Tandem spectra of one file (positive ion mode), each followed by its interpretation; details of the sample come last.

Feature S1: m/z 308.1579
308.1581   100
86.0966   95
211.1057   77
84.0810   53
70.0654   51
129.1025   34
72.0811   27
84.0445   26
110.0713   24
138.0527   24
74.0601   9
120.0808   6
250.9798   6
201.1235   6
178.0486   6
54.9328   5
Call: Ion C13H23N3NaO4+, likely [M+Na]+ of C13H23N3O4; structure open. Confidence 0.94. RT = 116 s.
Assigned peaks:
  308.1581 C13H23N3NaO4+ (precursor)
  211.1057 C8H16N2NaO3+ loss of C5H7NO
  201.1235 C9H17N2O3+
  178.0486 C7H9NNaO3+
  138.0527 C5H9NNaO2+
  120.0808 C8H10N+
  110.0713 C5H8N3+
  86.0966 C5H12N+
  84.0810 C5H10N+
  84.0445 C4H6NO+
  74.0601 C3H8NO+
  72.0811 C4H10N+
  70.0654 C4H8N+

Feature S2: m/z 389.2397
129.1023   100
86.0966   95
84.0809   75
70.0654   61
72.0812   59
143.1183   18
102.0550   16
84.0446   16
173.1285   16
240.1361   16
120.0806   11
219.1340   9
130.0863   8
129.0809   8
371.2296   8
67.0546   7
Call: Ion C17H33N4O6+, likely [M+H]+ of C17H32N4O6; structure open. Class: Polypeptides. Confidence 0.86. RT = 108 s.
Assigned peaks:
  371.2296 C17H31N4O5+ loss of H2O
  240.1361 C13H20O4+•
  219.1340 C9H19N2O4+
  173.1285 C8H17N2O2+
  143.1183 C7H15N2O+
  130.0863 C6H12NO2+
  120.0806 C8H10N+
  102.0550 C4H8NO2+
  86.0966 C5H12N+
  84.0809 C5H10N+
  84.0446 C4H6NO+
  72.0812 C4H10N+
  70.0654 C4H8N+
  67.0546 C5H7+

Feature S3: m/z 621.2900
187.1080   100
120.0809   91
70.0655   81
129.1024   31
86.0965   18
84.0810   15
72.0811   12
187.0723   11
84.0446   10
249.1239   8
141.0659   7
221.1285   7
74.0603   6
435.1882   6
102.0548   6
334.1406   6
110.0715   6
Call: Ion C28H41N6O10+, likely [M+H]+ of C28H40N6O10; structure open. Confidence 0.96. RT = 142 s.
Assigned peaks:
  435.1882 C20H27N4O7+
  334.1406 C16H20N3O5+
  249.1239 C13H17N2O3+
  221.1285 C12H17N2O2+
  187.1080 C8H15N2O3+
  141.0659 C6H9N2O2+
  120.0809 C8H10N+
  110.0715 C5H8N3+
  102.0548 C4H8NO2+
  86.0965 C5H12N+
  84.0810 C5H10N+
  84.0446 C4H6NO+
  74.0603 C3H8NO+
  72.0811 C4H10N+
  70.0655 C4H8N+

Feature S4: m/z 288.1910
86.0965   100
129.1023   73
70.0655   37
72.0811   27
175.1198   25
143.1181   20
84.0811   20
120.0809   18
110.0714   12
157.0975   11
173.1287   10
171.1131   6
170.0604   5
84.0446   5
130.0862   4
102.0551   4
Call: Ion C13H26N3O4+, likely [M+H]+ of C13H25N3O4; structure open. Confidence 0.98. RT = 125 s.
Assigned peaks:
  173.1287 C8H17N2O2+
  171.1131 C8H15N2O2+
  157.0975 C7H13N2O2+
  143.1181 C7H15N2O+
  130.0862 C6H12NO2+
  120.0809 C8H10N+
  110.0714 C5H8N3+
  102.0551 C4H8NO2+
  86.0965 C5H12N+
  84.0811 C5H10N+
  84.0446 C4H6NO+
  72.0811 C4H10N+
  70.0655 C4H8N+
Ranked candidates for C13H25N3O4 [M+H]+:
  0.07 Gly-Ile-Val, CCC(C)C(NC(=O)CN)C(=O)NC(C(=O)O)C(C)C
  0.06 Gly-Val-Ile, CCC(C)C(NC(=O)C(NC(=O)CN)C(C)C)C(=O)O
  0.87 none of these

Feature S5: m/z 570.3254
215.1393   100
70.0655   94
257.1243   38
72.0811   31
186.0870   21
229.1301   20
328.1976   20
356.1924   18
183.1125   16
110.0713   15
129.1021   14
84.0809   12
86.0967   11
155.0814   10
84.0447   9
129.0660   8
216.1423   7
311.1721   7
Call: Ion C25H44N7O8+, likely [M+H]+ of C25H43N7O8; structure open. Class: Polypeptides. Confidence 0.93. RT = 132 s.
Assigned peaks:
  356.1924 C15H26N5O5+
  311.1721 C14H23N4O4+
  229.1301 C9H17N4O3+
  215.1393 C10H19N2O3+
  186.0870 C7H12N3O3+
  183.1125 C9H15N2O2+
  155.0814 C7H11N2O2+
  129.0660 C5H9N2O2+
  110.0713 C5H8N3+
  86.0967 C5H12N+
  84.0809 C5H10N+
  84.0447 C4H6NO+
  72.0811 C4H10N+
  70.0655 C4H8N+
Ranked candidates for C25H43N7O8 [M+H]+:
  0.07 CC(N)C(=O)NCC(=O)NCC(=O)NC(C)C(=O)NC(C(=O)N1CCCC1C(=O)NC(C(=O)O)C(C)C)C(C)C (in silico)
  0.03 CC(NC(=O)CN)C(=O)NCC(=O)NC(C)C(=O)NC(C(=O)N1CCCC1C(=O)NC(C(=O)O)C(C)C)C(C)C (in silico)
  0.90 none of these

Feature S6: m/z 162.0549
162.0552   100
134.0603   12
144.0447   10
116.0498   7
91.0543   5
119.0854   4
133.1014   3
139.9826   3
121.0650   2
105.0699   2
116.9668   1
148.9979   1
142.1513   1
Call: Ion C9H8NO2+, likely [M+H]+ of C9H7NO2; structure open. Confidence 0.98. RT = 94 s.
Assigned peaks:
  162.0552 C9H8NO2+ (precursor)
  144.0447 C9H6NO+ loss of H2O
  134.0603 C8H8NO+ loss of CO
  116.0498 C8H6N+ loss of CH2O2
  91.0543 C7H7+ loss of C2HNO2
Ranked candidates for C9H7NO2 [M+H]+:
  0.12 3-hydroxy-1H-quinolin-2-one, O=c1[nH]c2ccccc2cc1O
  0.07 2,8-Quinolinediol, O=c1ccc2cccc(O)c2[nH]1
  0.06 quinoline-2,6-diol, Oc1ccc2nc(O)ccc2c1
  0.05 2,4-Quinolinediol, Oc1cc(O)c2ccccc2n1
  0.70 none of these

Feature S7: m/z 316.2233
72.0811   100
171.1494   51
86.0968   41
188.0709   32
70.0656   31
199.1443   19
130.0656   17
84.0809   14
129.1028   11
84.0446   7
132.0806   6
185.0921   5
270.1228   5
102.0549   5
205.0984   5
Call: Ion C15H30N3O4+, likely [M+H]+ of C15H29N3O4; structure open. Confidence 0.97. RT = 104 s.
Assigned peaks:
  199.1443 C10H19N2O2+
  185.0921 C8H13N2O3+
  171.1494 C9H19N2O+
  132.0806 C9H10N+
  130.0656 C9H8N+
  102.0549 C4H8NO2+
  86.0968 C5H12N+
  84.0809 C5H10N+
  84.0446 C4H6NO+
  72.0811 C4H10N+
  70.0656 C4H8N+
Ranked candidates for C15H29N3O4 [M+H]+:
  0.25 CC(C)C(N)C(=O)NC(C(=O)NC(C(=O)O)C(C)C)C(C)C
  0.75 none of these

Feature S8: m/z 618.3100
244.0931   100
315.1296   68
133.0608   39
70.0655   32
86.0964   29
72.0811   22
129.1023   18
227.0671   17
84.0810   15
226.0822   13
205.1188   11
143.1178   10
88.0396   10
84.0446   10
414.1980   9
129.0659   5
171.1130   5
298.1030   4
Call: Ion C25H44N7O11+, likely [M+H]+ of C25H43N7O11; structure open. Confidence 0.90. RT = 129 s.
Assigned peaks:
  298.1030 C12H16N3O6+
  244.0931 C9H14N3O5+
  226.0822 C9H12N3O4+
  205.1188 C8H17N2O4+
  171.1130 C8H15N2O2+
  143.1178 C7H15N2O+
  133.0608 C4H9N2O3+
  129.0659 C5H9N2O2+
  88.0396 C3H6NO2+
  86.0964 C5H12N+
  84.0810 C5H10N+
  84.0446 C4H6NO+
  72.0811 C4H10N+
  70.0655 C4H8N+
Ranked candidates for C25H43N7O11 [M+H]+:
  0.15 CC(NC(=O)C(CCC(N)=O)NC(=O)C(N)CC(=O)O)C(=O)NC(C(=O)NC(CO)C(=O)NC(C(=O)O)C(C)C)C(C)C (in silico)
  0.85 none of these

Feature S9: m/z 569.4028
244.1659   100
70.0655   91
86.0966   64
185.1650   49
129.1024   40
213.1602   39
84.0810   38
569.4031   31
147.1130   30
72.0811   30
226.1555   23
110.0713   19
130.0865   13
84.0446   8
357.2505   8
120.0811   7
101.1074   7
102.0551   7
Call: Ion C28H53N6O6+, likely [M+H]+ of C28H52N6O6; structure open. Class: Polypeptides. Confidence 0.99. RT = 148 s.
Assigned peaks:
  569.4031 C28H53N6O6+ (precursor)
  357.2505 C17H33N4O4+
  244.1659 C11H22N3O3+
  226.1555 C11H20N3O2+
  213.1602 C11H21N2O2+
  185.1650 C10H21N2O+
  147.1130 C6H15N2O2+
  130.0865 C6H12NO2+
  120.0811 C8H10N+
  110.0713 C5H8N3+
  102.0551 C4H8NO2+
  101.1074 C5H13N2+
  86.0966 C5H12N+
  84.0810 C5H10N+
  84.0446 C4H6NO+
  72.0811 C4H10N+
  70.0655 C4H8N+

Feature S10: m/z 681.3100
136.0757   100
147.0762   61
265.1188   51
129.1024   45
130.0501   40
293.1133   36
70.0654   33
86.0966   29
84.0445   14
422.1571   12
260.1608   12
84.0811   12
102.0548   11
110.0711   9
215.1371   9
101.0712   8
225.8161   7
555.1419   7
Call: Ion C30H45N6O12+, likely [M+H]+ of C30H44N6O12; structure open. Confidence 0.91. RT = 127 s.
Assigned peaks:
  422.1571 C19H24N3O8+
  293.1133 C14H17N2O5+
  260.1608 C11H22N3O4+
  147.0762 C5H11N2O3+
  136.0757 C8H10NO+
  130.0501 C5H8NO3+
  110.0711 C5H8N3+
  102.0548 C4H8NO2+
  101.0712 C4H9N2O+
  86.0966 C5H12N+
  84.0811 C5H10N+
  84.0445 C4H6NO+
  70.0654 C4H8N+

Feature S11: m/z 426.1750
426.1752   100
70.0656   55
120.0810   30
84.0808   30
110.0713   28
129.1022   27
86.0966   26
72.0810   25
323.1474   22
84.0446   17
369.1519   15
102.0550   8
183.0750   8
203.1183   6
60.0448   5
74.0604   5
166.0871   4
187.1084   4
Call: Ion C19H25N5NaO5+, likely [M+Na]+ of C19H25N5O5; structure open. Class: Polypeptides. Confidence 0.91. RT = 121 s.
Assigned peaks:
  426.1752 C19H25N5NaO5+ (precursor)
  323.1474 C16H20N4NaO2+
  203.1183 C12H15N2O+
  187.1084 C8H15N2O3+
  183.0750 C6H12N2NaO3+
  166.0871 C9H12NO2+
  120.0810 C8H10N+
  110.0713 C5H8N3+
  102.0550 C4H8NO2+
  86.0966 C5H12N+
  84.0808 C5H10N+
  84.0446 C4H6NO+
  74.0604 C3H8NO+
  72.0810 C4H10N+
  70.0656 C4H8N+
  60.0448 C2H6NO+
Ranked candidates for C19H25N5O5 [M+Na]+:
  0.21 CC(N)C(=O)NC(C)C(=O)NC(Cc1c[nH]c2ccccc12)C(=O)NCC(=O)O (in silico)
  0.79 none of these

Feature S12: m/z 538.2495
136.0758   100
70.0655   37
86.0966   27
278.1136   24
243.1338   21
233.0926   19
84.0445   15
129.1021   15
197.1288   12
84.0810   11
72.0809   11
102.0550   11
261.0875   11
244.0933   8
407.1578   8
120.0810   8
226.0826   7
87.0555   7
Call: Ion C24H36N5O9+, likely [M+H]+ of C24H35N5O9; structure open. Class: Polypeptides. Confidence 0.98. RT = 136 s.
Assigned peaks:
  278.1136 C13H16N3O4+
  261.0875 C13H13N2O4+
  244.0933 C9H14N3O5+
  243.1338 C11H19N2O4+
  233.0926 C12H13N2O3+
  226.0826 C9H12N3O4+
  197.1288 C10H17N2O2+
  136.0758 C8H10NO+
  120.0810 C8H10N+
  102.0550 C4H8NO2+
  87.0555 C3H7N2O+
  86.0966 C5H12N+
  84.0810 C5H10N+
  84.0445 C4H6NO+
  72.0809 C4H10N+
  70.0655 C4H8N+
Ranked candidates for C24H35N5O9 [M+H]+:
  0.07 CC(C)CC(NC(=O)C(CCC(=O)O)NC(=O)C(CC(N)=O)NC(=O)C(N)Cc1ccc(O)cc1)C(=O)O (in silico)
  0.07 CCC(C)C(NC(=O)C(CCC(=O)O)NC(=O)C(CC(N)=O)NC(=O)C(N)Cc1ccc(O)cc1)C(=O)O (in silico)
  0.86 none of these

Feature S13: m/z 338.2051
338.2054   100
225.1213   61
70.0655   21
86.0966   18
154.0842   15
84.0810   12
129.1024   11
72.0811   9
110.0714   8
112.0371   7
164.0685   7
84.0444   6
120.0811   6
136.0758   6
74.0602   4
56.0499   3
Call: Ion C15H29N3NaO4+, likely [M+Na]+ of C15H29N3O4; structure open. Confidence 0.98. RT = 156 s.
Assigned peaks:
  338.2054 C15H29N3NaO4+ (precursor)
  225.1213 C9H18N2NaO3+
  164.0685 C7H11NNaO2+
  154.0842 C6H13NNaO2+
  136.0758 C8H10NO+
  120.0811 C8H10N+
  112.0371 C3H7NNaO2+
  110.0714 C5H8N3+
  86.0966 C5H12N+
  84.0810 C5H10N+
  84.0444 C4H6NO+
  74.0602 C3H8NO+
  72.0811 C4H10N+
  70.0655 C4H8N+
  56.0499 C3H6N+

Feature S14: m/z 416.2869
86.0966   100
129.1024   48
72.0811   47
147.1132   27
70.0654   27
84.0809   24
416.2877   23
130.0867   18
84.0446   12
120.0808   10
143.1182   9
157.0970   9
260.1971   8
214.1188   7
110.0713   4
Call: Ion C19H38N5O5+, likely [M+H]+ of C19H37N5O5; structure open. Class: Polypeptides. Confidence 0.98. RT = 118 s.
Assigned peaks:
  416.2877 C19H38N5O5+ (precursor)
  260.1971 C12H26N3O3+
  214.1188 C9H16N3O3+
  157.0970 C7H13N2O2+
  147.1132 C6H15N2O2+
  143.1182 C7H15N2O+
  130.0867 C6H12NO2+
  120.0808 C8H10N+
  110.0713 C5H8N3+
  86.0966 C5H12N+
  84.0809 C5H10N+
  84.0446 C4H6NO+
  72.0811 C4H10N+
  70.0654 C4H8N+

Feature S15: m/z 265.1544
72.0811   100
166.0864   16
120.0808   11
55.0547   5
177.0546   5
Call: Neutral formula C14H20N2O3 ([M+H]+); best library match Valylphenylalanine, SMILES CC(C)C(N)C(=O)NC(Cc1ccccc1)C(=O)O. Compound class: Carboxylic acids and derivatives. RT = 113 s.
Assigned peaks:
  166.0864 C9H12NO2+ (piece *NC(Cc1ccccc1)C(=O)O)
  120.0808 C8H10N+ phenylalanine immonium
  72.0811 C4H10N+ valine immonium
  55.0547 C4H7+

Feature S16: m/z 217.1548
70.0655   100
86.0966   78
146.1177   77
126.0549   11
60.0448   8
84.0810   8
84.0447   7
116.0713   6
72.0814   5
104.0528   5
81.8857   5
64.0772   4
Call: Ion C10H21N2O3+, likely [M+H]+ of C10H20N2O3; structure open. Class: Carboxylic acids and derivatives. Confidence 0.93. RT = 120 s.
Assigned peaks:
  146.1177 C7H16NO2+ loss of C3H5NO
  116.0713 C5H10NO2+
  86.0966 C5H12N+
  84.0810 C5H10N+
  84.0447 C4H6NO+
  72.0814 C4H10N+
  70.0655 C4H8N+
  60.0448 C2H6NO+

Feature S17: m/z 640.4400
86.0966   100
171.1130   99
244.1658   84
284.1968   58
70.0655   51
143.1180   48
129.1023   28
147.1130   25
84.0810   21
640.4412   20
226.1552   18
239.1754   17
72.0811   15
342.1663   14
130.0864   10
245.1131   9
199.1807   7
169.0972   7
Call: Ion C31H58N7O7+, likely [M+H]+ of C31H57N7O7; structure open. Confidence 0.98. RT = 155 s.
Assigned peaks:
  640.4412 C31H58N7O7+ (precursor)
  284.1968 C14H26N3O3+
  245.1131 C10H17N2O5+
  244.1658 C11H22N3O3+
  239.1754 C13H23N2O2+
  226.1552 C11H20N3O2+
  199.1807 C11H23N2O+
  171.1130 C8H15N2O2+
  169.0972 C8H13N2O2+
  147.1130 C6H15N2O2+
  143.1180 C7H15N2O+
  130.0864 C6H12NO2+
  86.0966 C5H12N+
  84.0810 C5H10N+
  72.0811 C4H10N+
  70.0655 C4H8N+

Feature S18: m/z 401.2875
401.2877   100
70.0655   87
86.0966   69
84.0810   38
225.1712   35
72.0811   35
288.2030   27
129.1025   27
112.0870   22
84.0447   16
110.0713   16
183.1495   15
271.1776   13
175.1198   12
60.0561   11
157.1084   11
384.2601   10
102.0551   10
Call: Ion C18H37N6O4+, likely [M+H]+ of C18H36N6O4; structure open. Confidence 0.97. RT = 131 s.
Assigned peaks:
  401.2877 C18H37N6O4+ (precursor)
  384.2601 C18H34N5O4+ loss of NH3
  288.2030 C12H26N5O3+
  271.1776 C12H23N4O3+
  225.1712 C11H21N4O+
  183.1495 C10H19N2O+
  175.1198 C6H15N4O2+
  157.1084 C6H13N4O+
  112.0870 C5H10N3+
  110.0713 C5H8N3+
  102.0551 C4H8NO2+
  86.0966 C5H12N+
  84.0810 C5H10N+
  84.0447 C4H6NO+
  72.0811 C4H10N+
  70.0655 C4H8N+
Ranked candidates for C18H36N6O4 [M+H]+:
  0.08 Arg-Ile-Ile, CCC(C)C(NC(=O)C(NC(=O)C(N)CCCN=C(N)N)C(C)CC)C(=O)O
  0.04 Arg-Ile-Leu, CCC(C)C(NC(=O)C(N)CCCN=C(N)N)C(=O)NC(CC(C)C)C(=O)O
  0.04 Arg-Leu-Ile, CCC(C)C(NC(=O)C(CC(C)C)NC(=O)C(N)CCCN=C(N)N)C(=O)O
  0.84 none of these

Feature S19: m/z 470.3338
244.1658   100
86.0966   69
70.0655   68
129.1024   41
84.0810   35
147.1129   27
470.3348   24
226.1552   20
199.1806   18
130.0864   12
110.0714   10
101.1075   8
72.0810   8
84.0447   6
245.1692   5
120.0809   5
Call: The ion is C23H44N5O5+. Class: Polypeptides. Confidence 1.00. RT = 153 s.
Assigned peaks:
  470.3348 C23H44N5O5+ (precursor)
  244.1658 C11H22N3O3+
  226.1552 C11H20N3O2+
  199.1806 C11H23N2O+
  147.1129 C6H15N2O2+
  130.0864 C6H12NO2+
  120.0809 C8H10N+
  110.0714 C5H8N3+
  101.1075 C5H13N2+
  86.0966 C5H12N+
  84.0810 C5H10N+
  84.0447 C4H6NO+
  72.0810 C4H10N+
  70.0655 C4H8N+

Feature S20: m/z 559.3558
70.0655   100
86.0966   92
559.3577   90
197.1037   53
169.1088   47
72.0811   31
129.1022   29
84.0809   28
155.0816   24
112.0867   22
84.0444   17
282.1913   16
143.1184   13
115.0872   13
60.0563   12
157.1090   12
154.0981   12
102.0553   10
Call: Ion C24H47N8O7+, likely [M+H]+ of C24H46N8O7; structure open. Confidence 0.98. RT = 133 s.
Assigned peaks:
  559.3577 C24H47N8O7+ (precursor)
  282.1913 C12H28NO6+
  197.1037 C8H13N4O2+
  169.1088 C7H13N4O+
  157.1090 C6H13N4O+
  155.0816 C7H11N2O2+
  154.0981 C7H12N3O+
  143.1184 C7H15N2O+
  115.0872 C5H11N2O+
  112.0867 C5H10N3+
  102.0553 C4H8NO2+
  86.0966 C5H12N+
  84.0809 C5H10N+
  84.0444 C4H6NO+
  72.0811 C4H10N+
  70.0655 C4H8N+
Ranked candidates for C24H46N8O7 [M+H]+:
  0.06 CC(C)CC(NC(=O)CNC(=O)C(N)CCCNC(=N)N)C(=O)NC(CC(C)C)C(=O)NC(C(=O)O)C(C)O (in silico)
  0.04 CCC(C)C(NC(=O)CNC(=O)C(N)CCCNC(=N)N)C(=O)NC(C(=O)NC(C(=O)O)C(C)O)C(C)CC (in silico)
  0.90 none of these

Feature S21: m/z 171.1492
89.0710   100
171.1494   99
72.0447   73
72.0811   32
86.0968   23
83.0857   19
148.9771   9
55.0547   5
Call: Ion C9H19N2O+, likely [M+H]+ of C9H18N2O; structure open. Confidence 0.98. RT = 92 s.
Assigned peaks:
  171.1494 C9H19N2O+ (precursor)
  89.0710 C3H9N2O+ loss of C6H10
  86.0968 C5H12N+ loss of C4H7NO
  83.0857 C6H11+ loss of C3H8N2O
  72.0811 C4H10N+ loss of C5H9NO
  72.0447 C3H6NO+ loss of C6H13N
  55.0547 C4H7+
Ranked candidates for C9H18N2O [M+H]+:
  0.17 3-Cyclohexyl-1,1-dimethylurea, CN(C)C(=O)NC1CCCCC1
  0.83 none of these

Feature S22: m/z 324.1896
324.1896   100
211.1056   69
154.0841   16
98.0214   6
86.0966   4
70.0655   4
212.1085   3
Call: Ion C14H27N3NaO4+, likely [M+Na]+ of C14H27N3O4; structure open. Confidence 0.98. RT = 157 s.
Assigned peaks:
  324.1896 C14H27N3NaO4+ (precursor)
  211.1056 C8H16N2NaO3+
  154.0841 C6H13NNaO2+
  98.0214 C2H5NNaO2+
  86.0966 C5H12N+
  70.0655 C4H8N+

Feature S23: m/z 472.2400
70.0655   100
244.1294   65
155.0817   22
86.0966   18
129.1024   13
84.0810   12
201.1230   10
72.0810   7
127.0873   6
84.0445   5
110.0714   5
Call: The ion is C20H34N5O8+. Confidence 0.95. RT = 127 s.
Assigned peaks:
  244.1294 C10H18N3O4+
  201.1230 C9H17N2O3+
  155.0817 C7H11N2O2+
  127.0873 C6H11N2O+
  110.0714 C5H8N3+
  86.0966 C5H12N+
  84.0810 C5H10N+
  84.0445 C4H6NO+
  72.0810 C4H10N+
  70.0655 C4H8N+

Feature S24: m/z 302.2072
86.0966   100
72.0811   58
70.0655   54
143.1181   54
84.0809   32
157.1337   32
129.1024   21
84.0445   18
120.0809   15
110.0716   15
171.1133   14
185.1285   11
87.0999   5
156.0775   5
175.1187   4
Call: Ion C14H28N3O4+, likely [M+H]+ of C14H27N3O4; structure open. Confidence 0.99. RT = 128 s.
Assigned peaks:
  185.1285 C9H17N2O2+
  171.1133 C8H15N2O2+
  157.1337 C8H17N2O+
  156.0775 C6H10N3O2+
  143.1181 C7H15N2O+
  120.0809 C8H10N+
  110.0716 C5H8N3+
  86.0966 C5H12N+
  84.0809 C5H10N+
  84.0445 C4H6NO+
  72.0811 C4H10N+
  70.0655 C4H8N+
Ranked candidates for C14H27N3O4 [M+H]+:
  0.08 Ala-Ile-Val, CCC(C)C(NC(=O)C(C)N)C(=O)NC(C(=O)O)C(C)C
  0.07 Ala-Val-Ile, CCC(C)C(NC(=O)C(NC(=O)C(C)N)C(C)C)C(=O)O
  0.85 none of these

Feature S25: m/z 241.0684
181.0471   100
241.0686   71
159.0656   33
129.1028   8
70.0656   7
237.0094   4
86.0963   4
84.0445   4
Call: triacetin, CC(=O)OCC(COC(C)=O)OC(C)=O; C9H14O6, [M+Na]+. No standard was run. Class: Glycerolipids. Confidence 0.92. RT = 105 s.
Assigned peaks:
  241.0686 C9H14NaO6+ (precursor)
  181.0471 C7H10NaO4+ loss of C2H4O2
  159.0656 C7H11O4+ loss of C2H3NaO2
Ranked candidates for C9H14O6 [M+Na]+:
  0.92 triacetin, CC(=O)OCC(COC(C)=O)OC(C)=O
  0.08 none of these

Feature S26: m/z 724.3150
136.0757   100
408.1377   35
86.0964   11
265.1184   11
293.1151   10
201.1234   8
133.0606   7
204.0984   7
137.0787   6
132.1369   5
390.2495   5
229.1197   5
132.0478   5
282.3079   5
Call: Ion C31H46N7O13+, likely [M+H]+ of C31H45N7O13; structure open. Class: Polypeptides. Confidence 0.96. RT = 118 s.
Assigned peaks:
  293.1151 C15H13N6O+
  265.1184 C13H17N2O4+
  229.1197 C11H13N6+
  201.1234 C9H17N2O3+
  136.0757 C8H10NO+
  133.0606 C4H9N2O3+
  86.0964 C5H12N+

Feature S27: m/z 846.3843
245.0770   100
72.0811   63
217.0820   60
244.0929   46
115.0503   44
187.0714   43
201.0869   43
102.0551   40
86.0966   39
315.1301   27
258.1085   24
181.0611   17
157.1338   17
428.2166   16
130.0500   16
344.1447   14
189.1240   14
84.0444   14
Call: The ion is C34H56N9O16+. Confidence 0.94. RT = 147 s.
Assigned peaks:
  428.2166 C19H26N9O3+
  258.1085 C10H16N3O5+
  245.0770 C9H13N2O6+
  244.0929 C9H14N3O5+
  217.0820 C8H13N2O5+
  201.0869 C8H13N2O4+
  189.1240 C8H17N2O3+
  187.0714 C7H11N2O4+
  181.0611 C8H9N2O3+
  157.1338 C8H17N2O+
  130.0500 C5H8NO3+
  115.0503 C4H7N2O2+
  102.0551 C4H8NO2+
  86.0966 C5H12N+
  84.0444 C4H6NO+
  72.0811 C4H10N+

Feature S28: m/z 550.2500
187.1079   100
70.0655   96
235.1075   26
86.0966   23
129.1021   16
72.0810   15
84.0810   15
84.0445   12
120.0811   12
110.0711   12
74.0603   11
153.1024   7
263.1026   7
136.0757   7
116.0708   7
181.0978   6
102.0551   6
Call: The ion is C25H36N5O9+. Confidence 0.93. RT = 137 s.
Assigned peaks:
  263.1026 C13H15N2O4+
  235.1075 C12H15N2O3+
  187.1079 C8H15N2O3+
  181.0978 C9H13N2O2+
  153.1024 C8H13N2O+
  136.0757 C8H10NO+
  120.0811 C8H10N+
  116.0708 C5H10NO2+
  110.0711 C5H8N3+
  102.0551 C4H8NO2+
  86.0966 C5H12N+
  84.0810 C5H10N+
  84.0445 C4H6NO+
  74.0603 C3H8NO+
  72.0810 C4H10N+
  70.0655 C4H8N+

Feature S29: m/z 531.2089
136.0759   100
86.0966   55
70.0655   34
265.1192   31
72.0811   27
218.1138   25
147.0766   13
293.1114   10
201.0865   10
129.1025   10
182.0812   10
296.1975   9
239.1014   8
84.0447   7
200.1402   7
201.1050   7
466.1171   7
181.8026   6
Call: Ion C25H31N4O9+, likely [M+H]+ of C25H30N4O9; structure open. Confidence 0.96. RT = 106 s.
Assigned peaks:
  296.1975 C15H26N3O3+
  265.1192 C13H17N2O4+
  218.1138 C8H16N3O4+
  201.0865 C8H13N2O4+
  200.1402 C9H18N3O2+
  182.0812 C9H12NO3+
  147.0766 C5H11N2O3+
  136.0759 C8H10NO+
  86.0966 C5H12N+
  84.0447 C4H6NO+
  72.0811 C4H10N+
  70.0655 C4H8N+
Ranked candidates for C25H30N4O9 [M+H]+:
  0.21 NC(Cc1ccc(O)cc1)C(=O)NC(CCC(=O)O)C(=O)NCC(=O)NC(Cc1ccc(O)cc1)C(=O)O (in silico)
  0.79 none of these

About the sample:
Organism or sample type: Mus musculus
MS platform: Q Exactive
This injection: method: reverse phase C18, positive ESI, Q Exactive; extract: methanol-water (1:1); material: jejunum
Dataset: ABX 3D Mouse Plates 1-16
Keywords: 3DMouse
MassIVE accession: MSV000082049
